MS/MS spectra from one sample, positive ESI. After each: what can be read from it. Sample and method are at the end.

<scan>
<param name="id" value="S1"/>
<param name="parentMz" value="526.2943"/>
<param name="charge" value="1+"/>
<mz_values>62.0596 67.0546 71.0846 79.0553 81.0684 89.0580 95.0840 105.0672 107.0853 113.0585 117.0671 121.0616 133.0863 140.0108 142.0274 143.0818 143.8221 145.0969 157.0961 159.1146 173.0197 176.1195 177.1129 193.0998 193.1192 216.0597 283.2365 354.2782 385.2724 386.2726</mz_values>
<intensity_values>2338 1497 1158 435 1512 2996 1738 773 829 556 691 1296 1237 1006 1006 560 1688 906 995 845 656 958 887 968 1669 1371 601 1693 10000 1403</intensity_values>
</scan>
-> Main product ions: 173.0197 C3H10O6P+, 140.0108 C2H7NO4P+, 107.0853 C8H11+, 71.0846 C5H11+, 67.0546 C5H7+, 62.0596 C2H8NO+. Level 3: LPE 22:6 | C27H44NO7P | [M+H]+. RT 204 s.

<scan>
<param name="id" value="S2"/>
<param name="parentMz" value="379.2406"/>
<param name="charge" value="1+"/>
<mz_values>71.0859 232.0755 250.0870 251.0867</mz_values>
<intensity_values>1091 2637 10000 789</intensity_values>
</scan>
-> Fragment formulas: 250.0870 C16H12NO2+, 71.0859 C5H11+. Best structure, with high confidence: Octocrylene, CCCCC(CC)COC(=O)C(C#N)=C(c1ccccc1)c1ccccc1 (C24H27NO2, [M+NH4]+). Class: Benzene and substituted derivatives. RT 217 s.
Ranked candidates for C24H27NO2 [M+NH4]+: Octocrylene, CCCCC(CC)COC(=O)C(C#N)=C(c1ccccc1)c1ccccc1 (0.92) | something else (0.08)

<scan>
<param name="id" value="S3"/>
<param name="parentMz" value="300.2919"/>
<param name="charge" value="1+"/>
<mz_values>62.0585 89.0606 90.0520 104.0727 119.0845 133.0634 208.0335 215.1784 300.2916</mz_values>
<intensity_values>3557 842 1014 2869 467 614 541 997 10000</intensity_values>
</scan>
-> Lipid: NAE 16:0 (C18H37NO2, [M+H]+). The spectrum gives chain length, not branching or attachment site. RT 191 s.

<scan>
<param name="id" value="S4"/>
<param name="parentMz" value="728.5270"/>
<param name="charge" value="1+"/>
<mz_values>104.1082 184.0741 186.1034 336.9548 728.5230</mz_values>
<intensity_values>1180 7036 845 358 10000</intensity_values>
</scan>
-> [M+H]+ of PC 32:3, C40H74NO8P (rule-based lipid annotation). Sum composition; the individual chains are not resolved. RT 348 s.

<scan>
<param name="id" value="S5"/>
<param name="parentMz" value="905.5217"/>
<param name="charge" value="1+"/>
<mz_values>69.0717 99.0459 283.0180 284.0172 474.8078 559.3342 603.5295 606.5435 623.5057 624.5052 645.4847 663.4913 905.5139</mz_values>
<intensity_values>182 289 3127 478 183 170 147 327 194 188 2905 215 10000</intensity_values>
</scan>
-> C47H79NaO13P+; most likely C47H79O13P as [M+Na]+. No structure assigned. Class: Glycerophospholipids. RT 330 s.

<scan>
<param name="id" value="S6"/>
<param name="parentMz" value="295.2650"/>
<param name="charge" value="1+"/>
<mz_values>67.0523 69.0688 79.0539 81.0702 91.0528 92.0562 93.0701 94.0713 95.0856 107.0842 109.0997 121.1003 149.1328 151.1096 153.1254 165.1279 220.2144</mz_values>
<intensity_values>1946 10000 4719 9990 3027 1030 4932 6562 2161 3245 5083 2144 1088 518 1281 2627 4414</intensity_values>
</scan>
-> Fragment formulas: 93.0701 C7H9+, 81.0702 C6H9+, 79.0539 C6H7+, 69.0688 C5H9+. Ion formula C19H35O2+; adduct and structure open. RT 303 s.

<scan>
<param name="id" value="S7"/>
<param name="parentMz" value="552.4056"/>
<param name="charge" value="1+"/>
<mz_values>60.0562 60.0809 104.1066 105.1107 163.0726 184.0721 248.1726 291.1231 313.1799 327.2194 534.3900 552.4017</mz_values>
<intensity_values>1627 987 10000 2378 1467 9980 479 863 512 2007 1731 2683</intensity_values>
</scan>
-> Fragment formulas: 534.3900 C28H57NO6P+, 184.0721 C5H15NO4P+, 104.1066 C5H14NO+, 60.0809 C3H10N+. [M+H]+ of LPC 20:0, C28H58NO7P (rule-based lipid annotation). RT 287 s.

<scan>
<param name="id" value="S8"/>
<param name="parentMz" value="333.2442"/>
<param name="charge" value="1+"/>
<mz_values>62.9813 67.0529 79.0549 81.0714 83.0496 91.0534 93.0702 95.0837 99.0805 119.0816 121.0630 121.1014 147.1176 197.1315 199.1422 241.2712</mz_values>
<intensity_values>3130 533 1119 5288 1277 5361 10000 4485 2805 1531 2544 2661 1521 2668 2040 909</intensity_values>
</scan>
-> Peaks explained: 147.1176 C11H15+, 121.1014 C9H13+, 99.0805 C6H11O+, 93.0702 C7H9+, 91.0534 C7H7+, 83.0496 C5H7O+. Ion formula C21H33O3+; adduct and structure open. RT 205 s.
Ranked candidates for C21H32O3 [M+H]+: oxymetholone, CC12CC(=CO)C(=O)CC1CCC1C2CCC2(C)C1CCC2(C)O (0.29) | 5beta-dihydrodeoxycorticosterone, CC12CCC(=O)CC1CCC1C2CCC2(C)C(C(=O)CO)CCC12 (0.13) | 21-Hydroxypregnenolone, CC12CCC(O)CC1=CCC1C2CCC2(C)C(C(=O)CO)CCC12 (0.07) | something else (0.51)

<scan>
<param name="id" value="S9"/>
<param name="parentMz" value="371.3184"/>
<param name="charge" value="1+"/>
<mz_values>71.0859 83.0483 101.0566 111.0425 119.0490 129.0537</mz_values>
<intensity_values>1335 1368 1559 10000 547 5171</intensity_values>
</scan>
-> Fragments: 129.0537 C6H9O3+, 83.0483 C5H7O+, 71.0859 C5H11+. Di(2-ethylhexyl) adipate, C22H42O4, [M+H]+, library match (level 2). SMILES CCCCC(CC)COC(=O)CCCCC(=O)OCC(CC)CCCC. (Fatty Acyls). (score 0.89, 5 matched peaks). RT 295 s.

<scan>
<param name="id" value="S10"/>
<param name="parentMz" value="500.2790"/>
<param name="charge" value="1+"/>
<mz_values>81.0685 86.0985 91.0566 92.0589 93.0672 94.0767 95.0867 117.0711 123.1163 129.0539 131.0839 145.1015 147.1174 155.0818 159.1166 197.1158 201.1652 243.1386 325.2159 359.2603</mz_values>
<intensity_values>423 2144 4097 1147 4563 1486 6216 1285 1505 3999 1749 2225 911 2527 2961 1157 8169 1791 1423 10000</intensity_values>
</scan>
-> Fragment formulas: 159.1166 C12H15+, 145.1015 C11H13+, 129.0539 C6H9O3+. Lipid: LPE 20:5 (C25H42NO7P, [M+H]+). RT 189 s.

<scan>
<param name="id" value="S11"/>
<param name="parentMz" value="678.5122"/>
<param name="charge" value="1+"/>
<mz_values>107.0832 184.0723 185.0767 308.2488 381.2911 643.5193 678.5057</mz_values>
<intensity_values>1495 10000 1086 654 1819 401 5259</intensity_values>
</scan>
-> Level 3: PC 28:0 | C36H72NO8P | [M+H]+. RT 351 s.

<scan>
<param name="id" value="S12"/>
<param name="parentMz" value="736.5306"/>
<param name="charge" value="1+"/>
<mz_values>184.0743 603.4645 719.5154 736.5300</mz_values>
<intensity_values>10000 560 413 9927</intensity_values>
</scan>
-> [M+H]+ of PC O-34:6, C42H74NO7P (rule-based lipid annotation). RT 342 s.

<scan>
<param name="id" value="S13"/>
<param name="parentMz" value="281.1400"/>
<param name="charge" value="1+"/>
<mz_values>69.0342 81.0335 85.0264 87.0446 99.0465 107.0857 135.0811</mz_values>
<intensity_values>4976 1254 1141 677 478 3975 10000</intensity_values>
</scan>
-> Fragment formulas: 135.0811 C9H11O+, 107.0857 C8H11+, 69.0342 C4H5O+. Ion formula C15H21O5+; adduct and structure open. RT 163 s.
Ranked candidates for C15H22O6 [M+H-H2O]+: Cc1ccc(C2OC(CO)C(O)C(C(O)CO)O2)cc1C (0.27) | Cc1ccc(C2OCC(O)C(C(O)C(O)CO)O2)cc1C (0.09) | Cc1ccc(C2OCC(O)C(C(O)C(O)CO)O2)c(C)c1 (0.07) | something else (0.57)

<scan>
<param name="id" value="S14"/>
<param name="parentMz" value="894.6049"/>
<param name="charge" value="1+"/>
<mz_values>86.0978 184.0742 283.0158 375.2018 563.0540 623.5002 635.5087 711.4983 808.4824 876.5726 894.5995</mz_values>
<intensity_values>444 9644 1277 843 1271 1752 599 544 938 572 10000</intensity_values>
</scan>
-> Fragments: 283.0158 C15H8O4P+, 184.0742 C5H15NO4P+. The ion is best explained as C53H85NO8P+. RT 349 s.

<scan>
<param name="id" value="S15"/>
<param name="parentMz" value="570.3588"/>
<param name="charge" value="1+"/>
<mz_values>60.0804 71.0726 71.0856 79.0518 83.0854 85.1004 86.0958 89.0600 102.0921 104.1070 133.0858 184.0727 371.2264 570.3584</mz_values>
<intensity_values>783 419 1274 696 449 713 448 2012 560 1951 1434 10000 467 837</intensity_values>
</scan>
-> Fragments are those of a lysophosphatidylcholine. Mass fits LPC 22:5, C30H52NO7P, as [M+H]+. RT 205 s.

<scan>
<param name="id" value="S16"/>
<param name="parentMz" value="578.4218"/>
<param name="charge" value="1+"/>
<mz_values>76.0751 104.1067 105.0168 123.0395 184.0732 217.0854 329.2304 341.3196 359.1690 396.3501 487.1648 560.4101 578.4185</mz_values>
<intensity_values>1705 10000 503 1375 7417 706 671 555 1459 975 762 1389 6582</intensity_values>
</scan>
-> Fragment formulas: 184.0732 C5H15NO4P+, 104.1067 C5H14NO+, 76.0751 C3H10NO+. [M+H]+ of LPC 22:1, C30H60NO7P (rule-based lipid annotation). RT 289 s.

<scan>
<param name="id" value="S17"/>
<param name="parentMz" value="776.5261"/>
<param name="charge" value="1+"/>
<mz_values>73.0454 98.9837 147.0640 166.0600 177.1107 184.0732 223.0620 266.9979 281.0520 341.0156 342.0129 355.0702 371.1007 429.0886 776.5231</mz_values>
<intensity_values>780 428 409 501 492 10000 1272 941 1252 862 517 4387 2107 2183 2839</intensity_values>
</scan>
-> Fragments: 355.0702 C19H16O5P+, 184.0732 C5H15NO4P+, 98.9837 H4O4P+. PC 36:7, C44H74NO8P, [M+H]+; phosphatidylcholine by its class-specific fragments. RT 327 s.

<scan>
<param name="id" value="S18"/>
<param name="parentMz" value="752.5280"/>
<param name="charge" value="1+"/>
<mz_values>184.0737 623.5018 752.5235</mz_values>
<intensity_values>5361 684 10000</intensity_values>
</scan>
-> Fragments are those of a phosphatidylcholine. Mass fits PC 34:5, C42H74NO8P, as [M+H]+. RT 341 s.

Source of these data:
MS platform: 6560 Q-TOF LC/MS
Study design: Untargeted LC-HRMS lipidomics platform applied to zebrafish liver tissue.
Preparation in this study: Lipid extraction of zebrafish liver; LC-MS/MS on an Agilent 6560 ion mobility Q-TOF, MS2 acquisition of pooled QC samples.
Run type: pooled QC
Title: Lipidomics of zebrafish liver tissues
Repository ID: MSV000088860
